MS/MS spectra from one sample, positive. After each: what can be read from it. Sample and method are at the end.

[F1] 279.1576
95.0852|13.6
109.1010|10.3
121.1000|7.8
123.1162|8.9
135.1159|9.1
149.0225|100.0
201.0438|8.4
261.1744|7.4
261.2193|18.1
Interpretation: C16H23O4+; most likely C16H22O4 as [M+H]+. No structure assigned. Estimated probability 0.99. tR 1787 s.
Candidates for C16H22O4 [M+H]+, with the chance of each: Dibutyl phthalate, CCCCOC(=O)c1ccccc1C(=O)OCCCC (0.30); Diisobutyl phthalate, CC(C)COC(=O)c1ccccc1C(=O)OCC(C)C (0.05); something else (0.65)
Fragment ions: 95.0852: C7H11+; 109.1010: C8H13+; 121.1000: C9H13+; 123.1162: C9H15+; 135.1159: C10H15+; 149.0225: C8H5O3+

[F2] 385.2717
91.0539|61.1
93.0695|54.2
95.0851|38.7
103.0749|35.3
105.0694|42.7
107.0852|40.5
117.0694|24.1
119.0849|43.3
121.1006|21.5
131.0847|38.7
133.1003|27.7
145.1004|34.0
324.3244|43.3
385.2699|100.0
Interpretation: Composition C25H37O3+; not identified further. Estimated probability 1.00. tR 1786 s.
Fragment ions: 91.0539: C7H7+; 93.0695: C7H9+; 95.0851: C7H11+; 103.0749: C5H11O2+; 105.0694: C8H9+; 107.0852: C8H11+; 117.0694: C9H9+; 119.0849: C9H11+; 121.1006: C9H13+; 131.0847: C10H11+; 133.1003: C10H13+; 145.1004: C11H13+; 385.2699: precursor

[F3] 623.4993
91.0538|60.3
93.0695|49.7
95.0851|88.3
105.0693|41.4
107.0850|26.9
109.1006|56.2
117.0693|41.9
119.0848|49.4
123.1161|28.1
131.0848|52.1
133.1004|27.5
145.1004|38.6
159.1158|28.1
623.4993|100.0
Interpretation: C41H67O4+; most likely C41H68O5 as [M+H-H2O]+. No structure assigned. Class: Glycerolipids. Estimated probability 0.96. tR 2100 s.
Fragment ions: 91.0538: C7H7+; 93.0695: C7H9+; 95.0851: C7H11+; 105.0693: C8H9+; 107.0850: C8H11+; 109.1006: C8H13+; 117.0693: C9H9+; 119.0848: C9H11+; 123.1161: C9H15+; 131.0848: C10H11+; 133.1004: C10H13+; 145.1004: C11H13+; 159.1158: C12H15+; 623.4993: precursor

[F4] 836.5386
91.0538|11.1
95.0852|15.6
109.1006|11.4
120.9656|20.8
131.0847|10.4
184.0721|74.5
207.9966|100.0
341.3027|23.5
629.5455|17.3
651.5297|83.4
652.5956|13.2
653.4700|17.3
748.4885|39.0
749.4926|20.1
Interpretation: Fragments are those of a phosphatidylserine. Mass fits PS 40:6, C46H78NO10P, as [M+H]+. tR 1670 s.
Fragment ions: 91.0538: C7H7+; 95.0852: C7H11+; 109.1006: C8H13+; 131.0847: C10H11+; 341.3027: C21H41O3+; 629.5455: C41H73O4+; 653.4700: C34H70O9P+; 748.4885: C42H71NO8P+

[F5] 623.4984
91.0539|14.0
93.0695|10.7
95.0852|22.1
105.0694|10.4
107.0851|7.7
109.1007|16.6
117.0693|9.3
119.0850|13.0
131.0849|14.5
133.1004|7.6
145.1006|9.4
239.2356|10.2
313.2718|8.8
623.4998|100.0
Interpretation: C41H67O4+; most likely C41H68O5 as [M+H-H2O]+. No structure assigned. Class: Glycerolipids. Estimated probability 0.96. tR 2293 s.
Fragment ions: 91.0539: C7H7+; 93.0695: C7H9+; 95.0852: C7H11+; 105.0694: C8H9+; 107.0851: C8H11+; 109.1007: C8H13+; 117.0693: C9H9+; 119.0850: C9H11+; 131.0849: C10H11+; 133.1004: C10H13+; 145.1006: C11H13+; 239.2356: C16H31O+; 313.2718: C19H37O3+; 623.4998: precursor

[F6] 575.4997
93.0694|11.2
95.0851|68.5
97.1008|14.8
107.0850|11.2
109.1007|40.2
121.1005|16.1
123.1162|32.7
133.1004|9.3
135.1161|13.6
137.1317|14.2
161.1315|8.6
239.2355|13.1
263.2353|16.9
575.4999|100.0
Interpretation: Composition C37H67O4+; not identified further. Class: Glycerolipids. Estimated probability 0.99. tR 2220 s.
Fragment ions: 93.0694: C7H9+; 95.0851: C7H11+; 97.1008: C7H13+; 107.0850: C8H11+; 109.1007: C8H13+; 121.1005: C9H13+; 123.1162: C9H15+; 133.1004: C10H13+; 135.1161: C10H15+; 137.1317: C10H17+; 161.1315: C12H17+; 239.2355: C16H31O+; 263.2353: C18H31O+; 575.4999: precursor

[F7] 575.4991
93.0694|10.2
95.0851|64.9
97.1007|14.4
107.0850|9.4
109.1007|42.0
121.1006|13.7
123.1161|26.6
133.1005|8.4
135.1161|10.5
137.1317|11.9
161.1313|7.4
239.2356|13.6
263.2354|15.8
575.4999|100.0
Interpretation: Composition C37H67O4+; not identified further. Class: Glycerolipids. Estimated probability 0.99. tR 2341 s.
Fragment ions: 93.0694: C7H9+; 95.0851: C7H11+; 97.1007: C7H13+; 107.0850: C8H11+; 109.1007: C8H13+; 121.1006: C9H13+; 123.1161: C9H15+; 133.1005: C10H13+; 135.1161: C10H15+; 137.1317: C10H17+; 161.1313: C12H17+; 239.2356: C16H31O+; 263.2354: C18H31O+; 575.4999: precursor

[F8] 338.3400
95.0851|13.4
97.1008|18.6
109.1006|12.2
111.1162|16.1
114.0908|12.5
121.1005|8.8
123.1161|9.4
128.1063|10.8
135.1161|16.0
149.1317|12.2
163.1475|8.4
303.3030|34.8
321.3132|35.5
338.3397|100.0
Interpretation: C22H44NO+; most likely C22H43NO as [M+H]+. No structure assigned. Class: Fatty Acyls. Estimated probability 0.97. tR 1978 s.
Fragment ions: 95.0851: C7H11+; 97.1008: C7H13+; 109.1006: C8H13+; 111.1162: C8H15+; 114.0908: C6H12NO+; 121.1005: C9H13+; 123.1161: C9H15+; 128.1063: C7H14NO+; 135.1161: C10H15+; 149.1317: C11H17+; 163.1475: C12H19+; 303.3030: C22H39+; 321.3132: C22H41O+; 338.3397: precursor

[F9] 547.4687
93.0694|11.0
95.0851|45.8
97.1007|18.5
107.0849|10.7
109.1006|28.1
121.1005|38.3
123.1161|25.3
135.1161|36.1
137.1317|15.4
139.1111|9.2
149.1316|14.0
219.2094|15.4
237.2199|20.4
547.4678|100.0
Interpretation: Composition C35H63O4+; not identified further. Class: Glycerolipids. Estimated probability 0.97. tR 1974 s.
Fragment ions: 93.0694: C7H9+; 95.0851: C7H11+; 97.1007: C7H13+; 107.0849: C8H11+; 109.1006: C8H13+; 121.1005: C9H13+; 123.1161: C9H15+; 135.1161: C10H15+; 137.1317: C10H17+; 139.1111: C9H15O+; 149.1316: C11H17+; 219.2094: C16H27+; 237.2199: C16H29O+; 547.4678: precursor

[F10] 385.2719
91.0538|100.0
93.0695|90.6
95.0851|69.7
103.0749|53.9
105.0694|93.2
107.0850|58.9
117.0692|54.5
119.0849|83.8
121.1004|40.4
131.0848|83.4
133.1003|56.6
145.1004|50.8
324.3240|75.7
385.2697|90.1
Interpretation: Composition C25H37O3+; not identified further. Estimated probability 1.00. tR 1720 s.
Fragment ions: 91.0538: C7H7+; 93.0695: C7H9+; 95.0851: C7H11+; 103.0749: C5H11O2+; 105.0694: C8H9+; 107.0850: C8H11+; 117.0692: C9H9+; 119.0849: C9H11+; 121.1004: C9H13+; 131.0848: C10H11+; 133.1003: C10H13+; 145.1004: C11H13+; 385.2697: precursor

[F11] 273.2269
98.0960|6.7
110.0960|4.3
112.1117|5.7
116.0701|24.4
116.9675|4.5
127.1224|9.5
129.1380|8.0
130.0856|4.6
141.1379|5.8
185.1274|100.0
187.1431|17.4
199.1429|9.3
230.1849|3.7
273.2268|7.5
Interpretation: C13H29N4O2+; most likely C13H28N4O2 as [M+H]+. No structure assigned. Estimated probability 0.70. tR 2049 s.
Fragment ions: 98.0960: C6H12N+; 110.0960: C7H12N+; 112.1117: C7H14N+; 116.0701: C5H10NO2+; 127.1224: C7H15N2+; 129.1380: C7H17N2+; 130.0856: C6H12NO2+; 141.1379: C8H17N2+; 185.1274: C9H17N2O2+; 187.1431: C9H19N2O2+; 199.1429: C10H19N2O2+; 273.2268: precursor

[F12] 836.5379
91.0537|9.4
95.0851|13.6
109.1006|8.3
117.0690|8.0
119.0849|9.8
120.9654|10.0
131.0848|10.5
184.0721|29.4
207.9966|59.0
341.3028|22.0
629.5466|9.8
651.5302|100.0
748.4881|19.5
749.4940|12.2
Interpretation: phosphatidylserine; PS 40:6; C46H78NO10P; [M+H]+. tR 1794 s.
Fragment ions: 91.0537: C7H7+; 95.0851: C7H11+; 109.1006: C8H13+; 117.0690: C9H9+; 119.0849: C9H11+; 131.0848: C10H11+; 341.3028: C21H41O3+; 629.5466: C41H73O4+; 748.4881: C42H71NO8P+

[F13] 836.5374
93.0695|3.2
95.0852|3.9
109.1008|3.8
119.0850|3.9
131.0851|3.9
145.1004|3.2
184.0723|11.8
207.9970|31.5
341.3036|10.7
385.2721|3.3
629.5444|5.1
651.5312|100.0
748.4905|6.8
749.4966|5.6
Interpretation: Fragments are those of a phosphatidylserine. Mass fits PS 40:6, C46H78NO10P, as [M+H]+. tR 2123 s.
Fragment ions: 341.3036: C21H41O3+

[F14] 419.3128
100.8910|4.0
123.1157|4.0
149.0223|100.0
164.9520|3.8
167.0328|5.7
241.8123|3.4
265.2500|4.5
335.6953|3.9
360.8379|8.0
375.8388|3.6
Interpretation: C26H43O4+; most likely C26H42O4 as [M+H]+. No structure assigned. Class: Benzene and substituted derivatives. Estimated probability 0.93. tR 1872 s.
Candidates for C26H42O4 [M+H]+, with the chance of each: Diisononyl phthalate, CC(C)CCCCCCOC(=O)c1ccccc1C(=O)OCCCCCCC(C)C (0.29); Dinonyl phthalate, CCCCCCCCCOC(=O)c1ccccc1C(=O)OCCCCCCCCC (0.06); CCCCC(C)COC(=O)c1ccccc1C(=O)OCCC(C)CC(C)CCCC (0.06); Octyl decyl phthalate, CCCCCCCCCCOC(=O)c1ccccc1C(=O)OCCCCCCCC (0.05); something else (0.54)
Fragment ions: 149.0223: C8H5O3+; 167.0328: C8H7O4+

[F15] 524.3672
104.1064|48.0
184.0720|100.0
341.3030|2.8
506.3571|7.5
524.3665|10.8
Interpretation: Fragments are those of a lysophosphatidylcholine. Mass fits LPC 18:0, C26H54NO7P, as [M+H]+. The spectrum gives chain length, not branching or attachment site. tR 1692 s.
Fragment ions: 104.1064: C5H14NO+; 184.0720: C5H15NO4P+; 506.3571: C26H53NO6P+; 524.3665: precursor

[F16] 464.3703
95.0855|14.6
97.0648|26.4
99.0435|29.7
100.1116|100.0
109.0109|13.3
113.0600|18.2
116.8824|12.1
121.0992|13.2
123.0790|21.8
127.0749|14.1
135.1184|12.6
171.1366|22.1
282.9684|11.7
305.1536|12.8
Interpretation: Composition C28H50NO4+; not identified further. Estimated probability 0.94. tR 1673 s.
Fragment ions: 95.0855: C7H11+; 97.0648: C6H9O+; 99.0435: C5H7O2+; 100.1116: C6H14N+; 113.0600: C6H9O2+; 123.0790: C8H11O+; 127.0749: C7H11O2+; 171.1366: C10H19O2+

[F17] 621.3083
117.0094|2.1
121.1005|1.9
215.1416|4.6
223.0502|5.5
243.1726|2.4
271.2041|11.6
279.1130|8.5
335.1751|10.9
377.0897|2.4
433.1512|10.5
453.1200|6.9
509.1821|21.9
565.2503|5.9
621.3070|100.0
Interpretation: C33H51O7P2+; most likely C33H50O7P2 as [M+H]+. No structure assigned. Class: Benzene and substituted derivatives. Estimated probability 0.94. tR 1969 s.
Candidates for C33H50O7P2 [M+H]+, with the chance of each: CC(C)(C)c1ccc(OP2OCC3(CO2)COP(=O)(Oc2ccc(C(C)(C)C)cc2C(C)(C)C)OC3)c(C(C)(C)C)c1 (0.30); CC(C)(C)c1ccc(OP2(=O)OCC3(CO2)COP(=O)(c2ccc(C(C)(C)C)cc2C(C)(C)C)OC3)c(C(C)(C)C)c1 (in silico) (0.04); something else (0.66)
Fragment ions: 121.1005: C9H13+; 215.1416: C15H19O+; 223.0502: C11H12O3P+; 243.1726: C17H23O+; 271.2041: C19H27O+; 279.1130: C15H20O3P+; 335.1751: C19H28O3P+; 377.0897: C15H23O7P2+; 433.1512: C19H31O7P2+; 453.1200: C21H27O7P2+; 509.1821: C25H35O7P2+; 621.3070: precursor

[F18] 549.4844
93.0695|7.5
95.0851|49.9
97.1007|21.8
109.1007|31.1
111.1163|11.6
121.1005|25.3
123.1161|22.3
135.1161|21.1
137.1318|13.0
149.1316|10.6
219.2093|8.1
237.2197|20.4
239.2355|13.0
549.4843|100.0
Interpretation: Composition C35H65O4+; not identified further. Class: Glycerolipids. Estimated probability 0.99. tR 2202 s.
Fragment ions: 93.0695: C7H9+; 95.0851: C7H11+; 97.1007: C7H13+; 109.1007: C8H13+; 111.1163: C8H15+; 121.1005: C9H13+; 123.1161: C9H15+; 135.1161: C10H15+; 137.1318: C10H17+; 149.1316: C11H17+; 219.2093: C16H27+; 237.2197: C16H29O+; 239.2355: C16H31O+; 549.4843: precursor

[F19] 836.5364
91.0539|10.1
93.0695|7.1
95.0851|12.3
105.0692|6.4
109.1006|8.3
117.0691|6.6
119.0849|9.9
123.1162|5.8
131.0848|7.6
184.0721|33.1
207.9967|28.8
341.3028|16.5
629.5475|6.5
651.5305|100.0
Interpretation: PS 40:6, C46H78NO10P, [M+H]+; phosphatidylserine by its class-specific fragments. tR 1854 s.
Fragment ions: 91.0539: C7H7+; 93.0695: C7H9+; 95.0851: C7H11+; 105.0692: C8H9+; 109.1006: C8H13+; 117.0691: C9H9+; 119.0849: C9H11+; 123.1162: C9H15+; 131.0848: C10H11+; 341.3028: C21H41O3+; 629.5475: C41H73O4+

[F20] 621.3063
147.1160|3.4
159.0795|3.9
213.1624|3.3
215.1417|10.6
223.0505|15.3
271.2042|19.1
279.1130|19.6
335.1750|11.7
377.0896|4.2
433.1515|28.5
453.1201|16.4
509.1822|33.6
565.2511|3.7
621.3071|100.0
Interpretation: C33H51O7P2+; most likely C33H50O7P2 as [M+H]+. No structure assigned. Class: Benzene and substituted derivatives. Estimated probability 0.96. tR 1887 s.
Candidates for C33H50O7P2 [M+H]+, with the chance of each: CC(C)(C)c1ccc(OP2OCC3(CO2)COP(=O)(Oc2ccc(C(C)(C)C)cc2C(C)(C)C)OC3)c(C(C)(C)C)c1 (0.30); CC(C)(C)c1ccc(OP2(=O)OCC3(CO2)COP(=O)(c2ccc(C(C)(C)C)cc2C(C)(C)C)OC3)c(C(C)(C)C)c1 (in silico) (0.04); something else (0.66)
Fragment ions: 147.1160: C11H15+; 159.0795: C11H11O+; 213.1624: C16H21+; 215.1417: C15H19O+; 223.0505: C11H12O3P+; 271.2042: C19H27O+; 279.1130: C15H20O3P+; 335.1750: C19H28O3P+; 377.0896: C15H23O7P2+; 433.1515: C19H31O7P2+; 453.1201: C21H27O7P2+; 509.1822: C25H35O7P2+; 621.3071: precursor

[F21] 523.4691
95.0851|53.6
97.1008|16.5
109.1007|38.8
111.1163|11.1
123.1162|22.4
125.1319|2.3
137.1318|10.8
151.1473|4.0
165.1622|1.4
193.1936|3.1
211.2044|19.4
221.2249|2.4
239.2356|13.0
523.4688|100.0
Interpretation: Composition C33H63O4+; not identified further. Class: Glycerolipids. Estimated probability 0.96. tR 2194 s.
Fragment ions: 95.0851: C7H11+; 97.1008: C7H13+; 109.1007: C8H13+; 111.1163: C8H15+; 123.1162: C9H15+; 125.1319: C9H17+; 137.1318: C10H17+; 151.1473: C11H19+; 193.1936: C14H25+; 211.2044: C14H27O+; 221.2249: C16H29+; 239.2356: C16H31O+; 523.4688: precursor

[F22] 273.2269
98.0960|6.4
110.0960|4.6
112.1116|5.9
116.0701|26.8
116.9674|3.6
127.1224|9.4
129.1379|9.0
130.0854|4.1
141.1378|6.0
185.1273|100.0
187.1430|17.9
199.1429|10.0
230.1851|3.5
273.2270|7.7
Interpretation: C13H29N4O2+; most likely C13H28N4O2 as [M+H]+. No structure assigned. Estimated probability 0.70. tR 1980 s.
Fragment ions: 98.0960: C6H12N+; 110.0960: C7H12N+; 112.1116: C7H14N+; 116.0701: C5H10NO2+; 127.1224: C7H15N2+; 129.1379: C7H17N2+; 130.0854: C6H12NO2+; 141.1378: C8H17N2+; 185.1273: C9H17N2O2+; 187.1430: C9H19N2O2+; 199.1429: C10H19N2O2+; 273.2270: precursor

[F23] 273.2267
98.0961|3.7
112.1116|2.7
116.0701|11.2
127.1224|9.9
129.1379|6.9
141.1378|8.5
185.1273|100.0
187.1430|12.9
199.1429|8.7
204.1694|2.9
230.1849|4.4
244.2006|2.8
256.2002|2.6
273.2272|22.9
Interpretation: C13H29N4O2+; most likely C13H28N4O2 as [M+H]+. No structure assigned. Estimated probability 0.70. tR 1884 s.
Fragment ions: 116.0701: C5H10NO2+; 127.1224: C7H15N2+; 129.1379: C7H17N2+; 141.1378: C8H17N2+; 185.1273: C9H17N2O2+; 187.1430: C9H19N2O2+; 199.1429: C10H19N2O2+; 230.1849: C11H24N3O2+; 273.2272: precursor

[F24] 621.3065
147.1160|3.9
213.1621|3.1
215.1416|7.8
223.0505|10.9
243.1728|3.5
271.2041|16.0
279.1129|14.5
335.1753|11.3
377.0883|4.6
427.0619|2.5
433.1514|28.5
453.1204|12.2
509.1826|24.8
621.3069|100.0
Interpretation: C33H51O7P2+; most likely C33H50O7P2 as [M+H]+. No structure assigned. Estimated probability 0.95. tR 2041 s.
Candidates for C33H50O7P2 [M+H]+, with the chance of each: CC(C)(C)c1ccc(OP2OCC3(CO2)COP(=O)(Oc2ccc(C(C)(C)C)cc2C(C)(C)C)OC3)c(C(C)(C)C)c1 (0.30); CC(C)(C)c1ccc(OP2(=O)OCC3(CO2)COP(=O)(c2ccc(C(C)(C)C)cc2C(C)(C)C)OC3)c(C(C)(C)C)c1 (in silico) (0.04); something else (0.66)
Fragment ions: 147.1160: C11H15+; 213.1621: C16H21+; 215.1416: C15H19O+; 223.0505: C11H12O3P+; 243.1728: C17H23O+; 271.2041: C19H27O+; 279.1129: C15H20O3P+; 335.1753: C19H28O3P+; 377.0883: C15H23O7P2+; 433.1514: C19H31O7P2+; 453.1204: C21H27O7P2+; 509.1826: C25H35O7P2+; 621.3069: precursor

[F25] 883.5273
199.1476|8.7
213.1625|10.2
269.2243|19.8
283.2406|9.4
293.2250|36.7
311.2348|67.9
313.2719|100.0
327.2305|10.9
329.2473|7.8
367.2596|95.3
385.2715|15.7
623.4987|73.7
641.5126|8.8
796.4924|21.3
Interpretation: Lipid PI 38:6 (C47H79O13P, [M+H]+); chains and positions are not fixed. Estimated probability 0.94. tR 2108 s.
Fragment ions: 199.1476: C15H19+; 213.1625: C16H21+; 269.2243: C20H29+; 283.2406: C21H31+; 293.2250: C22H29+; 311.2348: C22H31O+; 313.2719: C19H37O3+; 327.2305: C22H31O2+; 367.2596: C18H40O5P+; 385.2715: C25H37O3+; 641.5126: C41H69O5+

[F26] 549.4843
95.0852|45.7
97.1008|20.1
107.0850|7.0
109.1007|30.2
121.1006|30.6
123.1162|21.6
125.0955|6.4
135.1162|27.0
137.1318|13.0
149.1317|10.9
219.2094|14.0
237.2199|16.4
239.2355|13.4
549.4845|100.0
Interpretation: Composition C35H65O4+; not identified further. Class: Glycerolipids. Estimated probability 0.99. tR 2330 s.
Fragment ions: 95.0852: C7H11+; 97.1008: C7H13+; 107.0850: C8H11+; 109.1007: C8H13+; 121.1006: C9H13+; 123.1162: C9H15+; 125.0955: C8H13O+; 135.1162: C10H15+; 137.1318: C10H17+; 149.1317: C11H17+; 219.2094: C16H27+; 237.2199: C16H29O+; 239.2355: C16H31O+; 549.4845: precursor

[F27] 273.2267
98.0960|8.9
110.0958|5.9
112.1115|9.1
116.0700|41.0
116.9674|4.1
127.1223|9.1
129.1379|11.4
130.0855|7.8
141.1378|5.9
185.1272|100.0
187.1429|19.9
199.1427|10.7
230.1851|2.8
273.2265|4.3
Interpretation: C13H29N4O2+; most likely C13H28N4O2 as [M+H]+. No structure assigned. Estimated probability 0.70. tR 1677 s.
Fragment ions: 98.0960: C6H12N+; 110.0958: C7H12N+; 112.1115: C7H14N+; 116.0700: C5H10NO2+; 127.1223: C7H15N2+; 129.1379: C7H17N2+; 130.0855: C6H12NO2+; 141.1378: C8H17N2+; 185.1272: C9H17N2O2+; 187.1429: C9H19N2O2+; 199.1427: C10H19N2O2+; 273.2265: precursor

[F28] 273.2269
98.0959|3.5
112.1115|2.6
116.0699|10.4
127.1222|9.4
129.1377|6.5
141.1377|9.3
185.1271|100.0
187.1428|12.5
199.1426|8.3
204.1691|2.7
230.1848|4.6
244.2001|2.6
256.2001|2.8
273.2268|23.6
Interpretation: C13H29N4O2+; most likely C13H28N4O2 as [M+H]+. No structure assigned. Estimated probability 0.70. tR 1754 s.
Fragment ions: 116.0699: C5H10NO2+; 127.1222: C7H15N2+; 129.1377: C7H17N2+; 141.1377: C8H17N2+; 185.1271: C9H17N2O2+; 187.1428: C9H19N2O2+; 199.1426: C10H19N2O2+; 230.1848: C11H24N3O2+; 273.2268: precursor

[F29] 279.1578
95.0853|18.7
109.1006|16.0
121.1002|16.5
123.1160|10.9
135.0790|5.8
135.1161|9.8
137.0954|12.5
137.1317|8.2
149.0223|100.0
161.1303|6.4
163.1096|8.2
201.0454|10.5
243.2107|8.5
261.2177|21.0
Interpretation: C16H23O4+; most likely C16H22O4 as [M+H]+. No structure assigned. Class: Benzene and substituted derivatives. Estimated probability 0.99. tR 1651 s.
Candidates for C16H22O4 [M+H]+, with the chance of each: Dibutyl phthalate, CCCCOC(=O)c1ccccc1C(=O)OCCCC (0.30); Diisobutyl phthalate, CC(C)COC(=O)c1ccccc1C(=O)OCC(C)C (0.05); something else (0.65)
Fragment ions: 95.0853: C7H11+; 109.1006: C8H13+; 121.1002: C9H13+; 123.1160: C9H15+; 135.0790: C9H11O+; 135.1161: C10H15+; 137.0954: C9H13O+; 137.1317: C10H17+; 149.0223: C8H5O3+

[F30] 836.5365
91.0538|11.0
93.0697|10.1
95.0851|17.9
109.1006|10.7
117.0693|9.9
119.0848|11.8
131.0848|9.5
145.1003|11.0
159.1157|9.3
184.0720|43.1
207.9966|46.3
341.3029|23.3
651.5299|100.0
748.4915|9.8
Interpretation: PS 40:6, C46H78NO10P, [M+H]+; phosphatidylserine by its class-specific fragments. Only the total of carbons and double bonds is known. tR 2395 s.
Fragment ions: 91.0538: C7H7+; 93.0697: C7H9+; 95.0851: C7H11+; 109.1006: C8H13+; 117.0693: C9H9+; 119.0848: C9H11+; 131.0848: C10H11+; 145.1003: C11H13+; 159.1157: C12H15+; 341.3029: C21H41O3+

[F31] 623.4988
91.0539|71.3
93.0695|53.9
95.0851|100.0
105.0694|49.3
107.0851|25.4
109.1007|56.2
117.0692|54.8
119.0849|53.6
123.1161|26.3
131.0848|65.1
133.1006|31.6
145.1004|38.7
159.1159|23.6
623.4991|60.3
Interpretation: C41H67O4+; most likely C41H68O5 as [M+H-H2O]+. No structure assigned. Class: Glycerolipids. Estimated probability 0.96. tR 2165 s.
Fragment ions: 91.0539: C7H7+; 93.0695: C7H9+; 95.0851: C7H11+; 105.0694: C8H9+; 107.0851: C8H11+; 109.1007: C8H13+; 117.0692: C9H9+; 119.0849: C9H11+; 123.1161: C9H15+; 131.0848: C10H11+; 133.1006: C10H13+; 145.1004: C11H13+; 159.1159: C12H15+; 623.4991: precursor

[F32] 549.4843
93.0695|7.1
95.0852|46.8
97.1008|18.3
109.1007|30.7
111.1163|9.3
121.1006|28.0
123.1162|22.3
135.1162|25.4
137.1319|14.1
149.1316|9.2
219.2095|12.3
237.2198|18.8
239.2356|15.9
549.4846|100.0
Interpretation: Composition C35H65O4+; not identified further. Class: Glycerolipids. Estimated probability 0.99. tR 2264 s.
Fragment ions: 93.0695: C7H9+; 95.0852: C7H11+; 97.1008: C7H13+; 109.1007: C8H13+; 111.1163: C8H15+; 121.1006: C9H13+; 123.1162: C9H15+; 135.1162: C10H15+; 137.1319: C10H17+; 149.1316: C11H17+; 219.2095: C16H27+; 237.2198: C16H29O+; 239.2356: C16H31O+; 549.4846: precursor

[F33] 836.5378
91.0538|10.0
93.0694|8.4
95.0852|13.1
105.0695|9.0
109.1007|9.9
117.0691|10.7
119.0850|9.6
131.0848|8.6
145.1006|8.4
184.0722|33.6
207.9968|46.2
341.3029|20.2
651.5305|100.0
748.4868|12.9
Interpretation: [M+H]+ of PS 40:6, C46H78NO10P (rule-based lipid annotation). tR 2184 s.
Fragment ions: 91.0538: C7H7+; 93.0694: C7H9+; 95.0852: C7H11+; 105.0695: C8H9+; 109.1007: C8H13+; 117.0691: C9H9+; 119.0850: C9H11+; 131.0848: C10H11+; 145.1006: C11H13+; 341.3029: C21H41O3+; 748.4868: C42H71NO8P+

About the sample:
Source: Mus musculus
MS platform: LTQ Orbitrap Velos Pro
Material: lung
Time: 4 days
Method: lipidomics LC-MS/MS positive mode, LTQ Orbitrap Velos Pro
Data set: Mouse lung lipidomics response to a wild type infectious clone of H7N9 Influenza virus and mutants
Keywords: omics, lipidomics, H7N9
Accession: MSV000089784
